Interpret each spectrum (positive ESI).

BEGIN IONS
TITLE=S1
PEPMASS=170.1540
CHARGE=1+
111.1170 20 C8H15+
128.1435 100 C8H18N+
170.1541 80 precursor
END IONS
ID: C10H20NO+; most likely C10H19NO as [M+H]+. No structure assigned. (p = 0.92). tR 12.2 min.

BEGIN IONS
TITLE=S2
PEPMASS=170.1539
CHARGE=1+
111.1169 21 C8H15+
128.1434 100 C8H18N+
170.1541 87 precursor
END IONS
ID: C10H20NO+; most likely C10H19NO as [M+H]+. No structure assigned. (p = 0.92). tR 11.5 min.

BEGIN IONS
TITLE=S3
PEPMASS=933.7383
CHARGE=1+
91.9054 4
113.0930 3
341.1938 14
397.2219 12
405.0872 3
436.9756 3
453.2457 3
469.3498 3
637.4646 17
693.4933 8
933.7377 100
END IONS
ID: Unknown. tR 12.4 min.

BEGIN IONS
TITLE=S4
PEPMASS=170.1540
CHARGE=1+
111.1169 21 C8H15+
128.1434 100 C8H18N+
170.1541 83 precursor
END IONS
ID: C10H20NO+; most likely C10H19NO as [M+H]+. No structure assigned. (p = 0.92). tR 12.5 min.

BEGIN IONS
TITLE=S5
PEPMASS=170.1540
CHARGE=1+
111.1169 21 C8H15+
128.1435 100 C8H18N+
170.1541 83 precursor
END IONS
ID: C10H20NO+; most likely C10H19NO as [M+H]+. No structure assigned. (p = 0.92). tR 11.3 min.

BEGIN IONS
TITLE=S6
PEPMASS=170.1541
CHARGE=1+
111.1170 23 C8H15+
128.1435 100 C8H18N+
170.1541 87 precursor
END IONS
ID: C10H20NO+; most likely C10H19NO as [M+H]+. No structure assigned. (p = 0.92). tR 12.7 min.

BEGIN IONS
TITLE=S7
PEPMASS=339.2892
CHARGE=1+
81.0700 21 C6H9+
83.0858 28 C6H11+
85.1016 6 C6H13+
91.9061 4
93.0702 10 C7H9+
95.0855 30 C7H11+
97.1013 17 C7H13+
107.0856 11 C8H11+
109.1013 13 C8H13+
115.9706 4
121.1011 19 C9H13+
123.1171 7 C9H15+
125.0965 4 C8H13O+
135.1169 16 C10H15+
149.1320 5 C11H17+
153.1983 4
163.1473 3
209.9190 4
245.2877 4
265.2531 9 C18H33O+
339.2900 100 precursor
END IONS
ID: Ion formula C21H39O3+; adduct and structure open. Likely class: Glycerolipids. (p = 1.00). tR 11.9 min.

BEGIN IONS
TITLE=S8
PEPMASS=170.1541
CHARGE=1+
111.1170 22 C8H15+
128.1435 100 C8H18N+
170.1541 87 precursor
END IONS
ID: C10H20NO+; most likely C10H19NO as [M+H]+. No structure assigned. (p = 0.92). tR 12.0 min.

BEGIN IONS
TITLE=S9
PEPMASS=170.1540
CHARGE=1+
111.1170 19 C8H15+
128.1436 100 C8H18N+
170.1542 83 precursor
END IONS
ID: C10H20NO+; most likely C10H19NO as [M+H]+. No structure assigned. (p = 0.92). tR 11.4 min.

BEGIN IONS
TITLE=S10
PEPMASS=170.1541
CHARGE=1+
111.1169 23 C8H15+
128.1434 100 C8H18N+
170.1540 87 precursor
END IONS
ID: C10H20NO+; most likely C10H19NO as [M+H]+. No structure assigned. (p = 0.92). tR 12.6 min.

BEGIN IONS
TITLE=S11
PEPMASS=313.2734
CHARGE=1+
81.0702 15 C6H9+
83.0856 13 C6H11+
85.1013 17 C6H13+
95.0856 21 C7H11+
97.0949 5
97.1012 9 C7H13+
109.1013 7 C8H13+
123.1162 6 C9H15+
313.2742 100 precursor
END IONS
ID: Ion formula C19H37O3+; adduct and structure open. Likely class: Glycerolipids. (p = 1.00). tR 10.7 min.

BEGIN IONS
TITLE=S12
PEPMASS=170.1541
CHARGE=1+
111.1169 24 C8H15+
128.1434 100 C8H18N+
170.1541 86 precursor
END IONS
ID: C10H20NO+; most likely C10H19NO as [M+H]+. No structure assigned. (p = 0.92). tR 12.8 min.

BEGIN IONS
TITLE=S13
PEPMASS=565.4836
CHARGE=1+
79.0544 4
81.0700 18 C6H9+
83.0857 16 C6H11+
93.0697 8 C7H9+
95.0856 19 C7H11+
97.1013 10 C7H13+
107.0854 7 C8H11+
109.1010 11 C8H13+
121.1015 19 C9H13+
123.1166 6 C9H15+
135.1169 11 C10H15+
137.1325 4
149.1333 7 C11H17+
219.2112 6 C16H27+
237.2221 9 C16H29O+
309.2419 7 C19H33O3+
311.2584 100 C19H35O3+
313.2739 12 C19H37O3+
317.6599 4
399.0051 4
547.4727 26 C35H63O4+
565.4846 5 precursor
END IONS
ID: Ion formula C35H65O5+; adduct and structure open. Likely class: Glycerolipids. (p = 0.97). tR 10.6 min.

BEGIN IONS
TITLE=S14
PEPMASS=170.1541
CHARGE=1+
111.1169 21 C8H15+
128.1435 100 C8H18N+
170.1541 82 precursor
END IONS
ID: C10H20NO+; most likely C10H19NO as [M+H]+. No structure assigned. (p = 0.92). tR 12.2 min.

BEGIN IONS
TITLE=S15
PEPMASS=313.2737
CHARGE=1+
81.0701 13 C6H9+
83.0856 9 C6H11+
85.1014 19 C6H13+
89.0601 2
95.0855 21 C7H11+
97.1012 6 C7H13+
103.0758 2 C5H11O2+
109.1013 12 C8H13+
123.1167 4 C9H15+
137.1325 3 C10H17+
138.8758 2
153.9025 2
239.2365 5 C16H31O+
257.2478 8 C16H33O2+
307.9248 2
311.2539 2
313.2739 100 precursor
END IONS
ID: Ion formula C19H37O3+; adduct and structure open. Likely class: Glycerolipids. (p = 1.00). tR 11.8 min.

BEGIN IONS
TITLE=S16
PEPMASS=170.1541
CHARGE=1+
111.1169 23 C8H15+
128.1434 100 C8H18N+
170.1541 87 precursor
END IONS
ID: C10H20NO+; most likely C10H19NO as [M+H]+. No structure assigned. (p = 0.92). tR 12.3 min.

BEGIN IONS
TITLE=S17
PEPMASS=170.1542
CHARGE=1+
111.1169 21 C8H15+
128.1434 100 C8H18N+
170.1541 83 precursor
END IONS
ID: C10H20NO+; most likely C10H19NO as [M+H]+. No structure assigned. (p = 0.92). tR 12.1 min.

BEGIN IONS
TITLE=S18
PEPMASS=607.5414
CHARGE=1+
95.0855 3
115.0867 100 C5H11N2O+
141.0657 5 C6H9N2O2+
319.3116 3
347.3074 9 C22H39N2O+
365.3165 36 C22H41N2O2+
383.3275 16 C22H43N2O3+
END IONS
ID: Ion formula C37H71N2O4+; adduct and structure open. Likely class: Carboxylic acids and derivatives. (p = 0.92). tR 11.9 min.

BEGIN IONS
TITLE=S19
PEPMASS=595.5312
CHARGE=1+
76.9581 5
79.9492 3
81.0702 17 C6H9+
83.0859 16 C6H11+
84.0431 4
85.1015 15 C6H13+
91.9055 6
95.0856 31 C7H11+
97.1013 18 C7H13+
99.1171 5 C7H15+
107.0856 9 C8H11+
109.1013 14 C8H13+
121.1012 13 C9H13+
123.1166 7 C9H15+
149.1322 5 C11H17+
239.2371 8 C16H31O+
265.2514 7
308.7592 4
313.2737 100 C19H37O3+
339.2906 63 C21H39O3+
577.5187 45 C37H69O4+
END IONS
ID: C37H71O5+; most likely C37H70O5 as [M+H]+. No structure assigned. Likely class: Glycerolipids. (p = 0.98). tR 11.9 min.

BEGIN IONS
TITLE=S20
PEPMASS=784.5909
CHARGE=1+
79.0545 8 C6H7+
81.0701 40 C6H9+
83.0857 19 C6H11+
93.0700 14 C7H9+
95.0856 34 C7H11+
97.1014 19 C7H13+
107.0855 11 C8H11+
109.1013 25 C8H13+
121.1012 18 C9H13+
123.1170 10 C9H15+
133.1013 6 C10H13+
135.1170 14 C10H15+
149.1326 8 C11H17+
311.2587 15 C19H35O3+
323.2583 8 C20H35O3+
325.2739 100 C20H37O3+
327.2889 8 C20H39O3+
337.2739 80 C21H37O3+
339.2901 12 C21H39O3+
351.2898 7 C22H39O3+
587.5043 62 C38H67O4+
605.5135 6 C38H69O5+
END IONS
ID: Head-group and chain ions give monogalactosyldiacylglycerol: MGDG 17:1_18:2, C44H78O10, [M+NH4]+. tR 10.8 min.

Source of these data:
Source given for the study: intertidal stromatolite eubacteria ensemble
Instrument: Q Exactive
Preparation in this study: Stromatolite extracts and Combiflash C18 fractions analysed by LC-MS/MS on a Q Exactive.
Setting: intertidal pool
Title: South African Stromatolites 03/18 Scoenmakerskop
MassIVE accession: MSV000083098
